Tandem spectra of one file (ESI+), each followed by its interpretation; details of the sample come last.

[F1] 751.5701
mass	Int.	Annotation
146.982	12	C2H5NaO4P+
528.514	3
568.506	100	C36H67NNaO2+
692.498	29	C38H72NNaO6P+
Identity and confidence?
Lipid SM 36:2;O2 (C41H81N2O6P, [M+Na]+); chains and positions are not fixed. Confidence 0.99. RT = 18.4 min

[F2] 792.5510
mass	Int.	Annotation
91.054	6	C7H7+
93.070	5	C7H9+
95.085	7	C7H11+
105.070	4	C8H9+
109.101	6	C8H13+
117.070	5	C9H9+
119.085	5	C9H11+
123.117	3
131.085	7	C10H11+
133.102	4
145.101	4
146.982	6
184.073	83	C5H15NO4P+
267.267	4
310.312	3
341.305	12	C21H41O3+
354.279	6	C24H36NO+
385.273	4
587.539	4
609.519	4
651.534	100	C43H71O4+
733.514	9	C43H74O7P+
What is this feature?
Composition C45H79NO8P+; not identified further. Class: Glycerophospholipids. Confidence 1.00. RT = 20.5 min

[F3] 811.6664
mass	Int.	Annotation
184.072	100
751.675	19
752.634	12	C45H87NO5P+
793.727	24
Annotation?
[M+H]+ of SM 42:3;O2, C47H91N2O6P (rule-based lipid annotation). RT = 22.4 min

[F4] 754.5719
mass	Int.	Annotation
93.070	5	C7H9+
95.085	9	C7H11+
97.064	3
107.085	6	C8H11+
109.101	6	C8H13+
119.085	4	C9H11+
121.101	11	C9H13+
123.117	4	C9H15+
129.054	9	C6H9O3+
131.085	3
133.101	4
135.117	7	C10H15+
147.117	3
149.132	3
159.117	6	C12H15+
173.132	4
189.164	3
205.195	7	C15H25+
271.242	7	C20H31+
294.315	19	C20H40N+
363.289	100	C23H39O3+
392.292	29	C20H43NO4P+
Annotation?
Composition C43H81NO7P+; not identified further. Confidence 1.00. RT = 22.4 min

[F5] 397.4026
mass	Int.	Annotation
95.085	21	C7H11+
97.101	32	C7H13+
103.075	46	C5H11O2+
109.101	16	C8H13+
111.117	12	C8H15+
117.091	20	C6H13O2+
121.101	22	C9H13+
125.096	19	C8H13O+
135.117	27	C10H15+
139.112	25	C9H15O+
149.132	24	C11H17+
153.127	19	C10H17O+
163.148	19	C12H19+
167.143	13	C11H19O+
187.169	12	C11H23O2+
201.185	14	C12H25O2+
215.200	14	C13H27O2+
229.216	13	C14H29O2+
243.232	15	C15H31O2+
257.248	15	C16H33O2+
271.263	12	C17H35O2+
397.404	100	C26H53O2+ precursor
Annotation?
Ion formula probably C26H53O2+. Class: Fatty Acyls. Confidence 0.85. RT = 22.9 min

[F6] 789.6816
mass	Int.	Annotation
101.871	3
184.073	100	C5H15NO4P+
590.415	3
599.669	3
Best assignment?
[M+H]+ of SM 40:0;O2, C45H93N2O6P (rule-based lipid annotation). Sum composition; the individual chains are not resolved. RT = 23.4 min

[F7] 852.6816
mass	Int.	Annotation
94.856	4
125.000	2
184.073	40	C5H15NO4P+
185.077	3
852.689	100	C50H95NO7P+ precursor
Best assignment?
Level 3: PC O-42:4 | C50H94NO7P | [M+H]+. Sum composition; the individual chains are not resolved. RT = 23.8 min

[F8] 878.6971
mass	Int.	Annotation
184.073	100	C5H15NO4P+
592.497	5
694.746	6
695.790	5
817.733	8
818.714	98
819.698	38	C51H96O5P+
820.753	24
878.703	24	C52H97NO7P+ precursor
Annotation?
Level 3: PC O-44:5 | C52H96NO7P | [M+H]+. Only the total of carbons and double bonds is known. RT = 23.9 min

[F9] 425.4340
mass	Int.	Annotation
95.085	26	C7H11+
97.101	31	C7H13+
103.075	48	C5H11O2+
107.085	14	C8H11+
109.101	19	C8H13+
117.091	21	C6H13O2+
121.101	23	C9H13+
125.096	22	C8H13O+
135.117	29	C10H15+
139.112	27	C9H15O+
149.132	29	C11H17+
153.127	23	C10H17O+
163.148	21	C12H19+
167.143	17	C11H19O+
177.164	15	C13H21+
187.169	14	C11H23O2+
201.185	15	C12H25O2+
215.200	18	C13H27O2+
229.216	14	C14H29O2+
243.232	16	C15H31O2+
257.248	15	C16H33O2+
425.435	100	C28H57O2+ precursor
What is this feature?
Composition C28H57O2+; not identified further. Confidence 0.98. RT = 24.1 min

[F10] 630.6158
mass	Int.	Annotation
250.253	10	C17H32N+
252.269	14	C17H34N+
262.253	73	C18H32N+
263.257	9
264.268	100	C18H34N+
265.272	12
280.264	16	C18H34NO+
282.279	24	C18H36NO+
612.608	4
630.619	3	C42H80NO2+ precursor
Annotation?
Level 3: Cer 42:2;O2 | C42H81NO3 | [M+H-H2O]+. RT = 24.4 min

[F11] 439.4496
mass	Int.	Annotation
95.085	26	C7H11+
97.101	34	C7H13+
103.075	47	C5H11O2+
109.101	20	C8H13+
111.117	13	C8H15+
117.091	20	C6H13O2+
121.101	22	C9H13+
125.096	22	C8H13O+
135.117	33	C10H15+
139.112	29	C9H15O+
149.132	27	C11H17+
153.127	24	C10H17O+
163.148	21	C12H19+
167.143	15	C11H19O+
177.164	15	C13H21+
187.169	14	C11H23O2+
201.185	14	C12H25O2+
215.201	17	C13H27O2+
229.216	18	C14H29O2+
243.232	14	C15H31O2+
257.248	17	C16H33O2+
439.451	100	C29H59O2+ precursor
Annotation?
Composition C29H59O2+; not identified further. Class: Fatty Acyls. Confidence 0.95. RT = 24.6 min

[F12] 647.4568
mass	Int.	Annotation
147.117	1	C11H15+
189.164	1	C14H21+
264.269	1
265.272	1
291.114	1	C16H20O3P+
347.177	4	C20H28O3P+
385.230	1
403.240	1	C24H36O3P+
441.292	11
591.396	3	C38H56O3P+
647.458	100	C42H64O3P+ precursor
Which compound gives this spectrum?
Likely formula C42H63O3P ([M+H]+, ion C42H64O3P+). Class: Benzene and substituted derivatives. Confidence 0.96. RT = 24.7 min.
Ranked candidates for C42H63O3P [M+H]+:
  Irgafos 168, CC(C)(C)c1ccc(OP(Oc2ccc(C(C)(C)C)cc2C(C)(C)C)Oc2ccc(C(C)(C)C)cc2C(C)(C)C)c(C(C)(C)C)c1 0.42
  tris(3,5-ditert-butylphenyl) phosphite, CC(C)(C)c1cc(OP(Oc2cc(C(C)(C)C)cc(C(C)(C)C)c2)Oc2cc(C(C)(C)C)cc(C(C)(C)C)c2)cc(C(C)(C)C)c1 0.03
  none of these 0.55

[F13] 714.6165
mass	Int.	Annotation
114.017	6
135.116	13
147.117	11	C11H15+
149.133	7	C11H17+
161.133	14	C12H17+
167.081	6
175.147	7
202.916	6
204.111	6
243.210	8	C18H27+
259.768	6
290.341	7
338.656	6
369.351	100	C27H45+
424.499	5
508.510	6	C33H66NO2+
539.041	6
704.737	6
Best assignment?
Lipid: CE 22:6 (C49H76O2, [M+NH4]+). The chain is known only by its carbons and double bonds. RT = 27.7 min

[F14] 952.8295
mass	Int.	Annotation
91.054	52	C7H7+
95.085	96	C7H11+
105.070	40	C8H9+
109.101	62	C8H13+
119.085	48	C9H11+
121.101	62	C9H13+
131.085	56	C10H11+
133.101	46	C10H13+
135.117	52	C10H15+
145.101	41	C11H13+
265.252	44	C18H33O+
313.252	43	C22H33O+
339.289	47	C21H39O3+
577.519	40	C37H69O4+
603.534	46	C39H71O4+
605.550	98	C39H73O4+
606.553	66
631.566	41	C41H75O4+
651.533	72	C43H71O4+
652.538	55
653.549	100	C43H73O4+
654.553	74
Best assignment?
Composition C61H110NO6+; not identified further. Class: Glycerolipids. Confidence 1.00. RT = 27.9 min

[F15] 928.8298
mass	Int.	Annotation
93.070	28	C7H9+
95.085	67	C7H11+
97.101	29	C7H13+
107.085	26	C8H11+
109.101	49	C8H13+
121.101	49	C9H13+
123.117	26	C9H15+
135.117	41	C10H15+
265.253	32	C18H33O+
289.252	30	C20H33O+
339.289	33	C21H39O3+
577.519	35	C37H69O4+
579.534	25	C37H71O4+
603.534	25	C39H71O4+
605.550	89	C39H73O4+
606.553	63
627.534	82	C41H71O4+
628.538	61
629.550	100	C41H73O4+
630.554	72
655.566	41	C43H75O4+
656.570	29
Best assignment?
triacylglycerol; TG 56:4; C59H106O6; [M+NH4]+. RT = 28.2 min

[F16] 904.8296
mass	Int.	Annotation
95.085	15	C7H11+
97.101	7	C7H13+
109.101	10	C8H13+
111.117	6	C8H15+
121.101	7	C9H13+
123.117	6	C9H15+
135.117	7	C10H15+
137.132	3
149.132	4
247.242	6	C18H31+
265.252	15	C18H33O+
267.268	6	C18H35O+
339.289	5	C21H39O3+
341.305	5	C21H41O3+
577.517	4
603.534	79	C39H71O4+
604.536	4
605.550	100	C39H73O4+
606.552	5
607.566	18	C39H75O4+
631.565	6	C41H75O4+
Best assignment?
Lipid: TG 54:2 (C57H106O6, [M+NH4]+). Sum composition; the individual chains are not resolved. RT = 28.7 min

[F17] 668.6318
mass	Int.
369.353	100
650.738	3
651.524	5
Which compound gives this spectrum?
Lipid: CE 18:1 (C45H78O2, [M+NH4]+). The chain is known only by its carbons and double bonds. RT = 29.0 min

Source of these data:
Organism: Homo sapiens
Method: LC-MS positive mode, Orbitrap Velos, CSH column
Extract: modified Folch chloroform/methanol
Material: plasma
Data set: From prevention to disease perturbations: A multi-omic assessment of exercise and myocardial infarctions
